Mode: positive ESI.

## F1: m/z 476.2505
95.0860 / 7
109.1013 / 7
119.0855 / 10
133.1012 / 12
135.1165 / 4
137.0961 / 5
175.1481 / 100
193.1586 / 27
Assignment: Likely formula C22H34O10 ([M+NH4]+, ion C22H38NO10+). (p = 0.97). Observed at 4.8 min.
Chance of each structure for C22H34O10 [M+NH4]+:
- 26% CC1=CC(=O)CC(C)(C)C1CCC(C)OC1OC(COC(=O)CC(=O)O)C(O)C(O)C1O
- 74% something else
Assigned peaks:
- 95.0860: C7H11+
- 109.1013: C8H13+
- 119.0855: C9H11+
- 133.1012: C10H13+
- 137.0961: C9H13O+
- 175.1481: C13H19+
- 193.1586: C13H21O+

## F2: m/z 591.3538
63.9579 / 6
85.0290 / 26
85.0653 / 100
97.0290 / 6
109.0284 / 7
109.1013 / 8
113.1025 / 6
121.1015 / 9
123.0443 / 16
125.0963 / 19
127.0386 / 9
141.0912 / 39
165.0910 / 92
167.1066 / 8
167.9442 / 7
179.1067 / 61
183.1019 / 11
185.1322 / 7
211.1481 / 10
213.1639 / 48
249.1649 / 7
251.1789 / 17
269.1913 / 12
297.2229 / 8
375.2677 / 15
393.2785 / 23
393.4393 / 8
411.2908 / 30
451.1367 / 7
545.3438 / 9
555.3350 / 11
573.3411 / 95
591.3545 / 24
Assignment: Composition C33H51O9+; not identified further. (p = 0.96). Observed at 5.5 min.
Assigned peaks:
- 85.0290: C4H5O2+
- 85.0653: C5H9O+
- 97.0290: C5H5O2+
- 109.0284: C6H5O2+
- 109.1013: C8H13+
- 121.1015: C9H13+
- 123.0443: C7H7O2+
- 125.0963: C8H13O+
- 127.0386: C6H7O3+
- 141.0912: C8H13O2+
- 165.0910: C10H13O2+
- 167.1066: C10H15O2+
- 179.1067: C11H15O2+
- 183.1019: C10H15O3+
- 185.1322: C14H17+
- 211.1481: C16H19+
- 213.1639: C16H21+
- 249.1649: C19H21+
- 251.1789: C19H23+
- 269.1913: C19H25O+
- 297.2229: C21H29O+
- 393.2785: C27H37O2+
- 411.2908: C27H39O3+
- 555.3350: C33H47O7+
- 573.3411: C33H49O8+
- 591.3545: precursor

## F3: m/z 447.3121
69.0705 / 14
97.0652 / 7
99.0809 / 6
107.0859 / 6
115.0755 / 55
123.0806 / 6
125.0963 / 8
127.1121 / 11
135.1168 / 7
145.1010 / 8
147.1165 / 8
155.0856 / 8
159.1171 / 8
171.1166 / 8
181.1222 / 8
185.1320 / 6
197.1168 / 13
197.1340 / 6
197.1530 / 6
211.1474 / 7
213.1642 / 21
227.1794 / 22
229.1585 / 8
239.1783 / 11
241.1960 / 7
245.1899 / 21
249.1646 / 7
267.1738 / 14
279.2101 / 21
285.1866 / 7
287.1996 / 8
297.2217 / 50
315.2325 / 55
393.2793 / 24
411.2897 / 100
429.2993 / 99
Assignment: Composition C27H43O5+; not identified further. (p = 0.96). Observed at 6.4 min.
Assigned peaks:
- 69.0705: C5H9+
- 97.0652: C6H9O+
- 99.0809: C6H11O+
- 107.0859: C8H11+
- 115.0755: C6H11O2+
- 123.0806: C8H11O+
- 125.0963: C8H13O+
- 127.1121: C8H15O+
- 135.1168: C10H15+
- 145.1010: C11H13+
- 147.1165: C11H15+
- 155.0856: C12H11+
- 159.1171: C12H15+
- 171.1166: C13H15+
- 181.1222: C11H17O2+
- 185.1320: C14H17+
- 197.1168: C11H17O3+
- 197.1530: C12H21O2+
- 211.1474: C16H19+
- 213.1642: C16H21+
- 227.1794: C17H23+
- 229.1585: C16H21O+
- 239.1783: C18H23+
- 241.1960: C18H25+
- 245.1899: C17H25O+
- 285.1866: C19H25O2+
- 287.1996: C19H27O2+
- 297.2217: C21H29O+
- 315.2325: C21H31O2+
- 393.2793: C27H37O2+
- 411.2897: C27H39O3+
- 429.2993: C27H41O4+

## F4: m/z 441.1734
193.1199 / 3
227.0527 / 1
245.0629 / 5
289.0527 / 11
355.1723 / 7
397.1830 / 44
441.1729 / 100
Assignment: Likely formula C19H30O10 ([M+Na]+, ion C19H30NaO10+). (p = 0.99). Observed at 5.3 min.
Assigned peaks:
- 193.1199: C10H18NaO2+
- 245.0629: C8H14NaO7+
- 289.0527: C9H14NaO9+
- 355.1723: C16H28NaO7+
- 397.1830: C18H30NaO8+
- 441.1729: precursor

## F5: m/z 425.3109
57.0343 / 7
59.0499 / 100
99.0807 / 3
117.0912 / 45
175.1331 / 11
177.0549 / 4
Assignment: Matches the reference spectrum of PPG (7). Formula C21H44O8, ion [M+H]+, structure CC(O)COC(C)COC(C)COC(C)COC(C)COC(C)COC(C)CO. (Organic oxygen compounds / Organooxygen compounds). Observed at 6.2 min.
Assigned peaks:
- 57.0343: C3H5O+
- 59.0499: C3H7O+
- 99.0807: C6H11O+
- 117.0912: C6H13O2+
- 175.1331: C9H19O3+

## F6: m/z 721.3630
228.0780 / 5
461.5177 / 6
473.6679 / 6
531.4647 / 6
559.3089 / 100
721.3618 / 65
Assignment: No confident match or formula. Observed at 4.9 min.

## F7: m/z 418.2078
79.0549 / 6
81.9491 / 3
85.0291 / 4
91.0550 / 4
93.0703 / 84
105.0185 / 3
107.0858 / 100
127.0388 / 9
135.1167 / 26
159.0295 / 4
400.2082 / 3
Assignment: Likely formula C19H28O9 ([M+NH4]+, ion C19H32NO9+). Class: Prenol lipids. (p = 0.99). Observed at 6.1 min.
Assigned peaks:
- 79.0549: C6H7+
- 85.0291: C4H5O2+
- 91.0550: C7H7+
- 93.0703: C7H9+
- 107.0858: C8H11+
- 127.0388: C6H7O3+
- 135.1167: C10H15+
- 159.0295: C6H7O5+

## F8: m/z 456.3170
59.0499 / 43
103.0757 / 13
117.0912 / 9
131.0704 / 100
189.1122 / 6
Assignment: Likely formula C21H42O9 ([M+NH4]+, ion C21H46NO9+). Class: Organooxygen compounds. (p = 0.99). Observed at 6.3 min.
Chance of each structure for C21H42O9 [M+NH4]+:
- 15% CC(O)COC(C)COC(C)COC(C)COC(C)COC(C)COC(C)C(=O)O (in silico)
- 5% CC(O)COC(C)COC(C)COC(C)COC(C)COC(C)COCCC(=O)O
- 80% something else
Assigned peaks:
- 59.0499: C3H7O+
- 103.0757: C5H11O2+
- 117.0912: C6H13O2+
- 131.0704: C6H11O3+
- 189.1122: C9H17O4+

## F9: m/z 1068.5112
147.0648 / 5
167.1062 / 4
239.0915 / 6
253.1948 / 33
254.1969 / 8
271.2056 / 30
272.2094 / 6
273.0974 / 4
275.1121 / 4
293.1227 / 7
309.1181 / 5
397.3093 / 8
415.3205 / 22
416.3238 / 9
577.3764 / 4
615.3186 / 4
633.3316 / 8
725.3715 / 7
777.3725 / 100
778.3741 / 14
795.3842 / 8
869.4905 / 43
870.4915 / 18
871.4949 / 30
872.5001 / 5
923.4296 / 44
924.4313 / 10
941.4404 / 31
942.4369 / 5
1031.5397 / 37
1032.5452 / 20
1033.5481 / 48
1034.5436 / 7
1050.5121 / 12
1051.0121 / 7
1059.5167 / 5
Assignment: No annotation. Observed at 5.1 min.

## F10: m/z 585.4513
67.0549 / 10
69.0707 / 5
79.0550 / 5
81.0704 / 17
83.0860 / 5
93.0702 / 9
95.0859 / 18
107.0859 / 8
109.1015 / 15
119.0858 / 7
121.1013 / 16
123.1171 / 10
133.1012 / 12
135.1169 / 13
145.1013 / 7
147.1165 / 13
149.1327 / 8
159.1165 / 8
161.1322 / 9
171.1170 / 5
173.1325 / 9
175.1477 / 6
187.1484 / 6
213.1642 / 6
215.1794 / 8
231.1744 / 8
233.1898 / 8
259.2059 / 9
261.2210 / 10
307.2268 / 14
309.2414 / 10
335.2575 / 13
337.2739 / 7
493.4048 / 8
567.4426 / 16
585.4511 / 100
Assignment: Composition C37H61O5+; not identified further. Class: Glycerolipids. (p = 0.99). Observed at 6.3 min.
Assigned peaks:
- 67.0549: C5H7+
- 69.0707: C5H9+
- 79.0550: C6H7+
- 81.0704: C6H9+
- 83.0860: C6H11+
- 93.0702: C7H9+
- 95.0859: C7H11+
- 107.0859: C8H11+
- 109.1015: C8H13+
- 119.0858: C9H11+
- 121.1013: C9H13+
- 123.1171: C9H15+
- 133.1012: C10H13+
- 135.1169: C10H15+
- 145.1013: C11H13+
- 147.1165: C11H15+
- 149.1327: C11H17+
- 159.1165: C12H15+
- 161.1322: C12H17+
- 171.1170: C13H15+
- 173.1325: C13H17+
- 175.1477: C13H19+
- 187.1484: C14H19+
- 213.1642: C16H21+
- 215.1794: C16H23+
- 231.1744: C16H23O+
- 233.1898: C16H25O+
- 259.2059: C18H27O+
- 261.2210: C18H29O+
- 307.2268: C19H31O3+
- 309.2414: C19H33O3+
- 335.2575: C21H35O3+
- 337.2739: C21H37O3+
- 493.4048: C34H53O2+
- 567.4426: C37H59O4+
- 585.4511: precursor

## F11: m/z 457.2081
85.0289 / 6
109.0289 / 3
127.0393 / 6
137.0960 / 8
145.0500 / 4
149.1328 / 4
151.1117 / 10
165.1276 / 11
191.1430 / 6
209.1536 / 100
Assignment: Composition C22H33O10+; not identified further. Class: Fatty Acyls. (p = 0.99). Observed at 5.0 min.
Assigned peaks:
- 85.0289: C4H5O2+
- 127.0393: C6H7O3+
- 137.0960: C9H13O+
- 151.1117: C10H15O+
- 165.1276: C11H17O+
- 191.1430: C13H19O+
- 209.1536: C13H21O2+

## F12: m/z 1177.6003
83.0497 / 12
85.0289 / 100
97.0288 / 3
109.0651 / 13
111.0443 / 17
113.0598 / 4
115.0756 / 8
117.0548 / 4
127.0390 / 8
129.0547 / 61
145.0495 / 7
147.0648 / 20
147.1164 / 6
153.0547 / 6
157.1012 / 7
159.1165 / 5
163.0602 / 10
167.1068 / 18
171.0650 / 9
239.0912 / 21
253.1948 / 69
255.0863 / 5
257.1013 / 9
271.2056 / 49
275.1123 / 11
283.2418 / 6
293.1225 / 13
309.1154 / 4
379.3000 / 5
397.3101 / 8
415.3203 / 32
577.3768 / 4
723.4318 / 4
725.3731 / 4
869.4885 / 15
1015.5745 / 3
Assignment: Composition C57H93O25+; not identified further. Class: Steroids and steroid derivatives. (p = 1.00). Observed at 5.0 min.
Assigned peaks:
- 83.0497: C5H7O+
- 85.0289: C4H5O2+
- 109.0651: C7H9O+
- 111.0443: C6H7O2+
- 115.0756: C6H11O2+
- 127.0390: C6H7O3+
- 129.0547: C6H9O3+
- 145.0495: C6H9O4+
- 147.0648: C6H11O4+
- 147.1164: C11H15+
- 153.0547: C8H9O3+
- 157.1012: C12H13+
- 159.1165: C12H15+
- 163.0602: C6H11O5+
- 167.1068: C10H15O2+
- 171.0650: C8H11O4+
- 239.0912: C12H15O5+
- 253.1948: C19H25+
- 255.0863: C12H15O6+
- 257.1013: C12H17O6+
- 271.2056: C19H27O+
- 275.1123: C12H19O7+
- 283.2418: C21H31+
- 293.1225: C12H21O8+
- 379.3000: C27H39O+
- 397.3101: C27H41O2+
- 415.3203: C27H43O3+
- 869.4885: C45H73O16+

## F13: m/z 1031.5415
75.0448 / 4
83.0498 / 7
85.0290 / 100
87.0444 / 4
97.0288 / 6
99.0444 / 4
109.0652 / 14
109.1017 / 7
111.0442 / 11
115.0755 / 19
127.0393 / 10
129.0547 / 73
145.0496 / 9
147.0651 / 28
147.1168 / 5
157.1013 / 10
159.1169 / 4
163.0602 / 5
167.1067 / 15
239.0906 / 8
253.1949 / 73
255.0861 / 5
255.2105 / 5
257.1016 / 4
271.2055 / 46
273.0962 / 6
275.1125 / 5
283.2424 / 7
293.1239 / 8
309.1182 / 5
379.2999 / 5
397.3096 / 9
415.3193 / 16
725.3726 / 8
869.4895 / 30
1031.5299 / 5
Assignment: Composition C51H83O21+; not identified further. Class: Steroids and steroid derivatives. (p = 1.00). Observed at 5.1 min.
Assigned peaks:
- 83.0498: C5H7O+
- 85.0290: C4H5O2+
- 87.0444: C4H7O2+
- 97.0288: C5H5O2+
- 109.0652: C7H9O+
- 109.1017: C8H13+
- 111.0442: C6H7O2+
- 115.0755: C6H11O2+
- 127.0393: C6H7O3+
- 129.0547: C6H9O3+
- 145.0496: C6H9O4+
- 147.0651: C6H11O4+
- 147.1168: C11H15+
- 157.1013: C12H13+
- 159.1169: C12H15+
- 163.0602: C6H11O5+
- 167.1067: C10H15O2+
- 239.0906: C12H15O5+
- 253.1949: C19H25+
- 255.0861: C12H15O6+
- 255.2105: C19H27+
- 257.1016: C12H17O6+
- 271.2055: C19H27O+
- 273.0962: C12H17O7+
- 275.1125: C12H19O7+
- 283.2424: C21H31+
- 293.1239: C12H21O8+
- 309.1182: C12H21O9+
- 379.2999: C27H39O+
- 397.3096: C27H41O2+
- 415.3193: C27H43O3+
- 725.3726: C37H57O14+
- 869.4895: C45H73O16+

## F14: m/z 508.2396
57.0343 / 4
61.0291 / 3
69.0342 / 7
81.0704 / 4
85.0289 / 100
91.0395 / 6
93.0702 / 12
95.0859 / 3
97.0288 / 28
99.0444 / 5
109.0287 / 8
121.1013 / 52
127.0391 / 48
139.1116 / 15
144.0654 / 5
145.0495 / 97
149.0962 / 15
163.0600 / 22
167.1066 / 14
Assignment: Likely formula C22H34O12 ([M+NH4]+, ion C22H38NO12+). Class: Organooxygen compounds. (p = 0.99). Observed at 5.1 min.
Chance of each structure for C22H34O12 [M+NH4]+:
- 21% jasminoside R, CC1=C(C(=O)OC2OC(COC3OC(CO)C(O)C(O)C3O)C(O)C(O)C2O)C(C)(C)CC=C1
- 6% CCC=CCC=CC=CC(=O)OC1OC(CO)C(O)C(O)C1OC1OC(CO)C(O)C(O)C1O
- 73% something else
Assigned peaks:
- 69.0342: C4H5O+
- 85.0289: C4H5O2+
- 91.0395: C3H7O3+
- 93.0702: C7H9+
- 97.0288: C5H5O2+
- 99.0444: C5H7O2+
- 109.0287: C6H5O2+
- 121.1013: C9H13+
- 127.0391: C6H7O3+
- 139.1116: C9H15O+
- 145.0495: C6H9O4+
- 149.0962: C10H13O+
- 163.0600: C6H11O5+
- 167.1066: C10H15O2+

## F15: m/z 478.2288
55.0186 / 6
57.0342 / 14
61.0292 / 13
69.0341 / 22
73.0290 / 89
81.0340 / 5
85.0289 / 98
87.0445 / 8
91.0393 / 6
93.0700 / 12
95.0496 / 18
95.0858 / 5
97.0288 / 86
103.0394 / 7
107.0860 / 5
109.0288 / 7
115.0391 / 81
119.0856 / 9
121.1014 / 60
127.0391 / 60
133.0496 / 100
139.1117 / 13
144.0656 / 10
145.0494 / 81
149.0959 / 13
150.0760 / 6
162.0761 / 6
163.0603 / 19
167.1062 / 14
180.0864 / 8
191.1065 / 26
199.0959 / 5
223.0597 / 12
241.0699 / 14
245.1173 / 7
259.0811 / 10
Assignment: Likely formula C21H32O11 ([M+NH4]+, ion C21H36NO11+). (p = 0.97). Observed at 5.3 min.
Chance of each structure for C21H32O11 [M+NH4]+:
- 21% CC1(C)C2CC=C(C(=O)OC3OC(COC4OCC(O)C(O)C4O)C(O)C(O)C3O)C1C2
- 9% C=C(C)C1CC=C(C(=O)OC2OC(COC3OCC(O)C(O)C3O)C(O)C(O)C2O)CC1
- 70% something else
Assigned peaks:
- 55.0186: C3H3O+
- 57.0342: C3H5O+
- 61.0292: C2H5O2+
- 69.0341: C4H5O+
- 73.0290: C3H5O2+
- 81.0340: C5H5O+
- 85.0289: C4H5O2+
- 87.0445: C4H7O2+
- 91.0393: C3H7O3+
- 93.0700: C7H9+
- 95.0496: C6H7O+
- 95.0858: C7H11+
- 97.0288: C5H5O2+
- 103.0394: C4H7O3+
- 107.0860: C8H11+
- 109.0288: C6H5O2+
- 115.0391: C5H7O3+
- 119.0856: C9H11+
- 121.1014: C9H13+
- 127.0391: C6H7O3+
- 133.0496: C5H9O4+
- 139.1117: C9H15O+
- 145.0494: C6H9O4+
- 149.0959: C10H13O+
- 150.0760: C5H12NO4+
- 162.0761: C6H12NO4+
- 163.0603: C6H11O5+
- 167.1062: C10H15O2+
- 180.0864: C6H14NO5+
- 191.1065: C12H15O2+
- 199.0959: C10H15O4+
- 223.0597: C11H11O5+
- 241.0699: C11H13O6+
- 245.1173: C15H17O3+
- 259.0811: C11H15O7+

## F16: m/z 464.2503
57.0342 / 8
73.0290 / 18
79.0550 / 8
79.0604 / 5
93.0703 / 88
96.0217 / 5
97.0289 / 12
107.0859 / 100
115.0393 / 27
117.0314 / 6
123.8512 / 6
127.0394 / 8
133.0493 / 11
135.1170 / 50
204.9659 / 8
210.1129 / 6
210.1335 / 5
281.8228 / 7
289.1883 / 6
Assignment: CC1(C)C2CC=C(COC3OC(COC4OCC(O)(CO)C4O)C(O)C(O)C3O)C1C2 or a close isomer (C21H34O10, [M+NH4]+). Class: Prenol lipids. (p = 0.93). Observed at 5.4 min.
Chance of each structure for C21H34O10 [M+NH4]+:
- 9% CC1(C)C2CC=C(COC3OC(COC4OC(CO)C(O)C4O)C(O)C(O)C3O)C1C2
- 9% CC1(C)C2CC=C(COC3OC(COC4OCC(O)(CO)C4O)C(O)C(O)C3O)C1C2
- 8% CC1(C)C2C=C(COC3OC(COC4OCC(O)(CO)C4O)C(O)C(O)C3O)CC1C2
- 5% CC1(C)C2CC=C(COC3OC(COC4OCC(O)C(O)C4O)C(O)C(O)C3O)C1C2
- 69% something else
Assigned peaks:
- 57.0342: C3H5O+
- 73.0290: C3H5O2+
- 79.0550: C6H7+
- 93.0703: C7H9+
- 97.0289: C5H5O2+
- 107.0859: C8H11+
- 115.0393: C5H7O3+
- 127.0394: C6H7O3+
- 133.0493: C5H9O4+
- 135.1170: C10H15+
- 210.1129: C11H16NO3+
- 210.1335: C8H20NO5+

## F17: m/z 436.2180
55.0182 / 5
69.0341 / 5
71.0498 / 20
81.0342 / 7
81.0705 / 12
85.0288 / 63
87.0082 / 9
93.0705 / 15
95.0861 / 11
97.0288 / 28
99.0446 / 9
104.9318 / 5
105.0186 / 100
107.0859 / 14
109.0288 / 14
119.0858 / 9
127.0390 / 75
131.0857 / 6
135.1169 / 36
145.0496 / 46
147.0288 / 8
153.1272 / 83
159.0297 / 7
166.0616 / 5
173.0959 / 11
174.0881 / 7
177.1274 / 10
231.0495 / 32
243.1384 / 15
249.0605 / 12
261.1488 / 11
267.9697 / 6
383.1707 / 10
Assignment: Likely formula C19H30O10 ([M+NH4]+, ion C19H34NO10+). (p = 0.99). Observed at 5.3 min.
Assigned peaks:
- 55.0182: C3H3O+
- 69.0341: C4H5O+
- 71.0498: C4H7O+
- 81.0342: C5H5O+
- 81.0705: C6H9+
- 85.0288: C4H5O2+
- 87.0082: C3H3O3+
- 93.0705: C7H9+
- 95.0861: C7H11+
- 97.0288: C5H5O2+
- 99.0446: C5H7O2+
- 105.0186: C3H5O4+
- 107.0859: C8H11+
- 109.0288: C6H5O2+
- 119.0858: C9H11+
- 127.0390: C6H7O3+
- 131.0857: C10H11+
- 135.1169: C10H15+
- 145.0496: C6H9O4+
- 147.0288: C5H7O5+
- 153.1272: C10H17O+
- 159.0297: C6H7O5+
- 173.0959: C12H13O+
- 177.1274: C12H17O+
- 231.0495: C9H11O7+
- 243.1384: C16H19O2+
- 249.0605: C9H13O8+
- 261.1488: C16H21O3+
- 383.1707: C19H27O8+

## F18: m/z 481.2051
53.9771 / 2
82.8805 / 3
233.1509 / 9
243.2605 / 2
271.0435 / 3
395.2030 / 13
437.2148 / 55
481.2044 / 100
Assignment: Likely formula C22H34O10 ([M+Na]+, ion C22H34NaO10+). (p = 0.95). Observed at 5.1 min.
Chance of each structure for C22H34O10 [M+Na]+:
- 35% CC1=CC(=O)CC(C)(C)C1CCC(C)OC1OC(COC(=O)CC(=O)O)C(O)C(O)C1O
- 65% something else
Assigned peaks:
- 233.1509: C13H22NaO2+
- 395.2030: C19H32NaO7+
- 437.2148: C21H34NaO8+
- 481.2044: precursor

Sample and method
Sample origin: Ensete ventricosum
MS platform: Orbitrap Fusion
Material: leaf
Setting: botanical garden, adult live plants
Project: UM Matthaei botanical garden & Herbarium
